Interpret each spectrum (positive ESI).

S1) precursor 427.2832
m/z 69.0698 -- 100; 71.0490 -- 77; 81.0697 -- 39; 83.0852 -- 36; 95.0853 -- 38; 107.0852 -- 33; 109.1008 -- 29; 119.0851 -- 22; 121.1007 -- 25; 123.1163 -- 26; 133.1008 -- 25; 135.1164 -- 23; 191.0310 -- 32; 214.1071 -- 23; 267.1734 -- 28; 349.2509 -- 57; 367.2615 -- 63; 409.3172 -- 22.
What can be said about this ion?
Composition C27H39O4+; not identified further. Confidence 1.00. Elutes at 438 s.
Assigned peaks: 367.2615 = C25H35O2+ (loss of C2H4O2) | 349.2509 = C25H33O+ (loss of C2H6O3) | 267.1734 = C19H23O+ | 135.1164 = C10H15+ | 133.1008 = C10H13+ | 123.1163 = C9H15+ | 121.1007 = C9H13+ | 119.0851 = C9H11+ | 109.1008 = C8H13+ | 107.0852 = C8H11+ | 95.0853 = C7H11+ | 83.0852 = C6H11+ | 81.0697 = C6H9+ | 71.0490 = C4H7O+ | 69.0698 = C5H9+

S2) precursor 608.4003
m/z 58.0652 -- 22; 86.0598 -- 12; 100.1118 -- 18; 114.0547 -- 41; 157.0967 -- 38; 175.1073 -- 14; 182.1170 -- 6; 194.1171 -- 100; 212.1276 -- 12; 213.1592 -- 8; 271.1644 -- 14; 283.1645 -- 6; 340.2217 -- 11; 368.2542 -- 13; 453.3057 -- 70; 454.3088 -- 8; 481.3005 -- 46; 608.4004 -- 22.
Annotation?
Ion C31H54N5O7+, likely [M+H]+ of C31H53N5O7; structure open. Class: Peptidomimetics. Confidence 1.00. Elutes at 438 s.
Possible structures for C31H53N5O7 [M+H]+ (probability): CCC(C)C1NC(=O)C2CCCN2C(=O)C(C(C)CC)OC(=O)CCNC(=O)C(C)N(C)C(=O)C(C(C)CC)N(C)C1=O: 0.07 | CCC(C)C1N=C(O)C2CCCN2C(=O)C(CC(C)C)OC(=O)CCN=C(O)C(C)N(C)C(=O)C(C(C)CC)N(C)C1=O: 0.06 | something else: 0.87
Assigned peaks: 608.4004 = C31H54N5O7+ precursor | 481.3005 = C24H41N4O6+ | 453.3057 = C23H41N4O5+ | 368.2542 = C19H34N3O4+ | 340.2217 = C17H30N3O4+ | 283.1645 = C14H23N2O4+ | 271.1644 = C13H23N2O4+ | 213.1592 = C11H21N2O2+ | 212.1276 = C11H18NO3+ | 194.1171 = C11H16NO2+ | 182.1170 = C10H16NO2+ | 175.1073 = C7H15N2O3+ | 157.0967 = C7H13N2O2+ | 114.0547 = C5H8NO2+ | 100.1118 = C6H14N+ | 86.0598 = C4H8NO+ | 58.0652 = C3H8N+

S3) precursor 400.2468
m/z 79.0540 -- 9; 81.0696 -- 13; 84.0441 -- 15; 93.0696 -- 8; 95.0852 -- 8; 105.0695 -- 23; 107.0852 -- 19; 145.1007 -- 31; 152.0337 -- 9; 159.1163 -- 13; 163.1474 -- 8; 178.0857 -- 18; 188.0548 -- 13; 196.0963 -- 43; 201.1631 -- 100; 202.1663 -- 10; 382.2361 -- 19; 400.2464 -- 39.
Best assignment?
[M+H]+ of C24H33NO4. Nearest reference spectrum Altersetin, CC=CC=CC1C=CC2CC(C)CCC2C1(C)C(O)=C1C(=O)C(C(C)O)N=C1O; the fit is partial, so an isomer is as likely. Could also be CC=CC=CC1C=CC2CC(C)CCC2C1(C)C(=O)c1c(O)[nH]c(C(C)O)c1O. Class: Organoheterocyclic compounds / Pyrrolines. Elutes at 439 s.
Assigned peaks: 400.2464 = C24H34NO4+ precursor | 382.2361 = C24H32NO3+ (loss of H2O) | 201.1631 = C15H21+ | 196.0963 = C10H14NO3+ | 178.0857 = C10H12NO2+ | 163.1474 = C12H19+ | 159.1163 = C12H15+ | 152.0337 = C7H6NO3+ | 145.1007 = C11H13+ | 107.0852 = C8H11+ | 105.0695 = C8H9+ | 95.0852 = C7H11+ | 93.0696 = C7H9+ | 84.0441 = C4H6NO+ | 81.0696 = C6H9+ | 79.0540 = C6H7+

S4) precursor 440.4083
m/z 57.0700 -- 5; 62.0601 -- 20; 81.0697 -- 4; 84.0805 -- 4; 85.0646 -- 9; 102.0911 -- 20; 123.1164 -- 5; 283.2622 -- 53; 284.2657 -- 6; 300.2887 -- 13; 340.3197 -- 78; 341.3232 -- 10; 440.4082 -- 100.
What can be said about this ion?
Ion C27H54NO3+, likely [M+H]+ of C27H53NO3; structure open. Class: Fatty Acyls. Confidence 0.98. Elutes at 439 s.
Possible structures for C27H53NO3 [M+H]+ (probability): CCCCCCCCCCCCCCCC(=O)OCCN1C(C)(C)CC(O)CC1(C)C (in silico): 0.20 | something else: 0.80
Assigned peaks: 440.4082 = C27H54NO3+ precursor | 340.3197 = C21H42NO2+ | 300.2887 = C18H38NO2+ | 283.2622 = C18H35O2+ | 123.1164 = C9H15+ | 102.0911 = C5H12NO+ | 85.0646 = C5H9O+ | 84.0805 = C5H10N+ | 81.0697 = C6H9+ | 62.0601 = C2H8NO+ | 57.0700 = C4H9+

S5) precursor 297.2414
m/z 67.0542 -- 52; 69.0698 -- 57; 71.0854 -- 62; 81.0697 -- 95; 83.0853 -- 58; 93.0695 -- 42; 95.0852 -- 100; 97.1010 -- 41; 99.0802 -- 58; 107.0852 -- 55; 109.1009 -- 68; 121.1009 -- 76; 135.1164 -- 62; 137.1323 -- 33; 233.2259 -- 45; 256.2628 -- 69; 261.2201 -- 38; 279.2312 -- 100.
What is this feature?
Composition C18H33O3+; not identified further. Confidence 1.00. Elutes at 440 s.
Assigned peaks: 279.2312 = C18H31O2+ (loss of H2O) | 261.2201 = C18H29O+ (loss of 2 H2O) | 233.2259 = C17H29+ (loss of CH2O2 + H2O) | 137.1323 = C10H17+ | 135.1164 = C10H15+ | 121.1009 = C9H13+ | 109.1009 = C8H13+ | 107.0852 = C8H11+ | 99.0802 = C6H11O+ | 97.1010 = C7H13+ | 95.0852 = C7H11+ | 93.0695 = C7H9+ | 83.0853 = C6H11+ | 81.0697 = C6H9+ | 71.0854 = C5H11+ | 69.0698 = C5H9+ | 67.0542 = C5H7+

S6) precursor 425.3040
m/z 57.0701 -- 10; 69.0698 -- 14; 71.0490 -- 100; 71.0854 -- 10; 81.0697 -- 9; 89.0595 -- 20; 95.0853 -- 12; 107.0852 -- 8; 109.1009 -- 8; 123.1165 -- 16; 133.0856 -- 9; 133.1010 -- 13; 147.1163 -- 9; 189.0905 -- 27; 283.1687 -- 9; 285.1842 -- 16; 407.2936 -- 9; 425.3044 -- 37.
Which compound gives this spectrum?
Tentative composition C28H41O3+. Confidence 0.76. Elutes at 441 s.
Assigned peaks: 425.3044 = C28H41O3+ precursor | 407.2936 = C28H39O2+ (loss of H2O) | 285.1842 = C19H25O2+ | 283.1687 = C19H23O2+ | 189.0905 = C12H13O2+ | 147.1163 = C11H15+ | 133.1010 = C10H13+ | 123.1165 = C9H15+ | 109.1009 = C8H13+ | 107.0852 = C8H11+ | 95.0853 = C7H11+ | 81.0697 = C6H9+ | 71.0854 = C5H11+ | 71.0490 = C4H7O+ | 69.0698 = C5H9+ | 57.0701 = C4H9+

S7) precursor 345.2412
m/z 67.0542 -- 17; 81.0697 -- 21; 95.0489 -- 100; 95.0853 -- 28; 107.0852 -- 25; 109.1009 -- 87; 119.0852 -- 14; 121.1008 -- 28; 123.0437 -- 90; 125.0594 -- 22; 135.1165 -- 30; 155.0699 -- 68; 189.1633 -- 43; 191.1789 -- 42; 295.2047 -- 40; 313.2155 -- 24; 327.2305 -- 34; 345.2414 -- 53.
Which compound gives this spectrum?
Composition C22H33O3+; not identified further. Class: Prenol lipids. Confidence 1.00. Elutes at 442 s.
Assigned peaks: 345.2414 = C22H33O3+ precursor | 327.2305 = C22H31O2+ (loss of H2O) | 313.2155 = C21H29O2+ (loss of CH4O) | 295.2047 = C21H27O+ (loss of CH6O2) | 191.1789 = C14H23+ | 189.1633 = C14H21+ | 155.0699 = C8H11O3+ | 135.1165 = C10H15+ | 125.0594 = C7H9O2+ | 123.0437 = C7H7O2+ | 121.1008 = C9H13+ | 119.0852 = C9H11+ | 109.1009 = C8H13+ | 107.0852 = C8H11+ | 95.0853 = C7H11+ | 95.0489 = C6H7O+ | 81.0697 = C6H9+ | 67.0542 = C5H7+

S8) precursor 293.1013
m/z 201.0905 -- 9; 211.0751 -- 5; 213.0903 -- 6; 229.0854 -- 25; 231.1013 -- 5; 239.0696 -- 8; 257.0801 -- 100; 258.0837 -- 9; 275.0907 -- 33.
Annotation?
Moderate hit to Altenuene, COc1cc(O)c2c(c1)C1=CC(O)C(O)CC1(C)OC2=O; C15H16O6 as [M+H]+. The formula is firmer than the structure. Class: Organoheterocyclic compounds / Benzopyrans. Elutes at 443 s.
Assigned peaks: 275.0907 = C15H15O5+ (loss of H2O) | 257.0801 = C15H13O4+ (loss of 2 H2O) | 239.0696 = C15H11O3+ (loss of 3 H2O) | 231.1013 = C14H15O3+ (loss of CH2O3) | 229.0854 = C14H13O3+ (loss of CH2O2 + H2O) | 213.0903 = C14H13O2+ (loss of CH4O4) | 211.0751 = C14H11O2+ (loss of CH6O4) | 201.0905 = C13H13O2+ (loss of C2H4O4)

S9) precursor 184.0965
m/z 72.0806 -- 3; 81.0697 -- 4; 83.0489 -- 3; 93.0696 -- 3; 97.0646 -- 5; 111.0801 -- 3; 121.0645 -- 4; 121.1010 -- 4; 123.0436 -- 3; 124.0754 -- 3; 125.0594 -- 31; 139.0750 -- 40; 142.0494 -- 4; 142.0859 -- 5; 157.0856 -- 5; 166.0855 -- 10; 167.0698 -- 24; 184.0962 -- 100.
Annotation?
Ion C9H14NO3+, likely [M+H]+ of C9H13NO3; structure open. Confidence 0.91. Elutes at 443 s.
Possible structures for C9H13NO3 [M+H]+ (probability): 3-Aipta, CC(=O)C1=C(O)C(C(C)C)NC1=O: 0.15 | something else: 0.85
Assigned peaks: 184.0962 = C9H14NO3+ precursor | 167.0698 = C9H11O3+ (loss of NH3) | 166.0855 = C9H12NO2+ (loss of H2O) | 157.0856 = C8H13O3+ (loss of HCN) | 142.0859 = C7H12NO2+ (loss of C2H2O) | 142.0494 = C6H8NO3+ (loss of C3H6) | 139.0750 = C8H11O2+ (loss of CH3NO) | 125.0594 = C7H9O2+ (loss of C2H5NO) | 124.0754 = C7H10NO+ (loss of C2H4O2) | 123.0436 = C7H7O2+ (loss of C2H7NO) | 121.0645 = C8H9O+ (loss of CH5NO2) | 111.0801 = C7H11O+ (loss of C2H3NO2) | 97.0646 = C6H9O+ (loss of C3H5NO2) | 93.0696 = C7H9+ (loss of C2H5NO3) | 83.0489 = C5H7O+ | 81.0697 = C6H9+ | 72.0806 = C4H10N+

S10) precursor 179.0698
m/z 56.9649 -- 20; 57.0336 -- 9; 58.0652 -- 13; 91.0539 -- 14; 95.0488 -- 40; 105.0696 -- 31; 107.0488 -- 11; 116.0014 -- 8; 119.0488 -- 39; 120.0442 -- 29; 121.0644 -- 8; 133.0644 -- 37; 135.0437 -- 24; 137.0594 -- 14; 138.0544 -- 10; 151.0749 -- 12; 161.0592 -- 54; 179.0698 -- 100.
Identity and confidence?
Ion C10H11O3+, likely [M+H]+ of C10H10O3; structure open. Confidence 0.88. Elutes at 447 s.
Assigned peaks: 179.0698 = C10H11O3+ precursor | 161.0592 = C10H9O2+ (loss of H2O) | 151.0749 = C9H11O2+ (loss of CO) | 137.0594 = C8H9O2+ (loss of C2H2O) | 135.0437 = C8H7O2+ (loss of C2H4O) | 133.0644 = C9H9O+ (loss of CH2O2) | 121.0644 = C8H9O+ (loss of C2H2O2) | 119.0488 = C8H7O+ (loss of C2H4O2) | 107.0488 = C7H7O+ (loss of C3H4O2) | 105.0696 = C8H9+ (loss of C2H2O3) | 95.0488 = C6H7O+ (loss of C4H4O2) | 91.0539 = C7H7+ (loss of C3H4O3) | 57.0336 = C3H5O+

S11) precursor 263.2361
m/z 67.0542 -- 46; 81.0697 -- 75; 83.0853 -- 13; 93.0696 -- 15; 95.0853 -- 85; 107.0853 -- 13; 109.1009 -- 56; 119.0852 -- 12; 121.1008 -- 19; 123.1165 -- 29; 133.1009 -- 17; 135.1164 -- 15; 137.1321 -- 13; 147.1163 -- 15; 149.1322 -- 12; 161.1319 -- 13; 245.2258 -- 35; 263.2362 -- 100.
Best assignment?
Composition C18H31O+; not identified further. Class: Fatty Acyls. Confidence 1.00. Elutes at 448 s.
Assigned peaks: 263.2362 = C18H31O+ precursor | 245.2258 = C18H29+ (loss of H2O) | 161.1319 = C12H17+ | 149.1322 = C11H17+ | 147.1163 = C11H15+ | 137.1321 = C10H17+ | 135.1164 = C10H15+ | 133.1009 = C10H13+ | 123.1165 = C9H15+ | 121.1008 = C9H13+ | 119.0852 = C9H11+ | 109.1009 = C8H13+ | 107.0853 = C8H11+ | 95.0853 = C7H11+ | 93.0696 = C7H9+ | 83.0853 = C6H11+ | 81.0697 = C6H9+ | 67.0542 = C5H7+

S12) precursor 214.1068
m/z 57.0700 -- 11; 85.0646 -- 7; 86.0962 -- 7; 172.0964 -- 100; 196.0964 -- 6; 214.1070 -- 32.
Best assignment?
Composition C10H16NO4+; not identified further. Confidence 1.00. Elutes at 448 s.
Assigned peaks: 214.1070 = C10H16NO4+ precursor | 196.0964 = C10H14NO3+ (loss of H2O) | 172.0964 = C8H14NO3+ (loss of C2H2O) | 86.0962 = C5H12N+ | 85.0646 = C5H9O+ | 57.0700 = C4H9+

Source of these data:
Organism or sample type: Alternaria
MS platform: Q Exactive
Material: fungal culture extract
Time: 3 weeks
Extract: ethyl acetate
Method: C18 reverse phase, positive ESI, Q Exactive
Data set: Chemical and Genetic Fungal Diversity
